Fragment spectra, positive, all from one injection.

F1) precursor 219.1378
- [81.0698,16] (C6H9+)
- [93.0698,8] (C7H9+)
- [105.0698,24] (C8H9+)
- [119.0855,10] (C9H11+)
- [121.0647,10] (C8H9O+ (loss of C6H10O))
- [131.0855,15] (C10H11+ (loss of C4H8O2))
- [135.0802,8] (C9H11O+ (loss of C5H8O))
- [145.1010,11] (C11H13+ (loss of C3H6O2))
- [157.1010,29] (C12H13+ (loss of C2H6O2))
- [159.0805,12] (C11H11O+ (loss of C3H8O))
- [159.1167,79] (C12H15+ (loss of C2H4O2))
- [161.0958,8] (C11H13O+ (loss of C3H6O))
- [173.1323,26] (C13H17+ (loss of CH2O2))
- [183.1167,25] (C14H15+ (loss of 2 H2O))
- [189.0908,8] (C12H13O2+ (loss of C2H6))
- [201.0910,9]
- [201.1272,41] (C14H17O+ (loss of H2O))
- [219.1376,100] (C14H19O2+ (precursor))
Ion formula C14H19O2+; adduct and structure open. Retention time: 3.9 min.

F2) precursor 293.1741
- [81.0698,40] (C6H9+)
- [93.0698,38] (C7H9+)
- [95.0854,46] (C7H11+)
- [99.0440,38]
- [105.0698,39] (C8H9+)
- [107.0854,42] (C8H11+)
- [109.0647,40] (C7H9O+)
- [109.1011,30]
- [111.0803,31] (C7H11O+)
- [119.0854,38] (C9H11+)
- [123.0803,36] (C8H11O+)
- [125.0960,47] (C8H13O+)
- [145.1010,37] (C11H13+)
- [149.0960,50] (C10H13O+)
- [173.0959,32] (C12H13O+)
- [257.1534,52] (C17H21O2+ (loss of 2 H2O))
- [275.1642,68] (C17H23O3+ (loss of H2O))
- [293.1741,100] (C17H25O4+ (precursor))
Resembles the [M+H-H2O]+ spectrum of Dihydroartemisinin (CC1CCC2C(C)C(O)OC3OC4(C)CCC1C32OO4, m/z 267.1591); the precursor differs by +C2H2. (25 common, 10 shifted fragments) Ion formula C17H25O4+. The link is tentative. Retention time: 3.9 min.

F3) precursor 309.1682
- [67.0543,9] (C5H7+)
- [81.0698,13] (C6H9+)
- [93.0698,10] (C7H9+)
- [95.0854,13] (C7H11+)
- [99.0440,8] (C5H7O2+)
- [101.0596,11] (C5H9O2+)
- [107.0854,8] (C8H11+)
- [109.0647,9] (C7H9O+)
- [111.0804,7] (C7H11O+)
- [123.0802,8] (C8H11O+)
- [125.0960,7] (C8H13O+)
- [147.1168,8] (C11H15+)
- [171.1165,9] (C13H15+)
- [263.1064,9]
- [273.1846,7]
- [291.1601,8]
- [291.1958,9]
- [309.1676,100] (C17H25O5+ (precursor))
Ion formula C17H25O5+; adduct and structure open. Possibly formed in the source. Retention time: 4.0 min.

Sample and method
Source given for the study: built environment
MS platform: Q Exactive
Preparation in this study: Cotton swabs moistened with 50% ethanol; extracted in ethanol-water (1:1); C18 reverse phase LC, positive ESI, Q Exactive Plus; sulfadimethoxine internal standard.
Run details: method: C18 positive ESI Q Exactive Plus; material: metal surface swab; setting: office building; extract: 50% ethanol; surface location: stair_handrail
Dataset: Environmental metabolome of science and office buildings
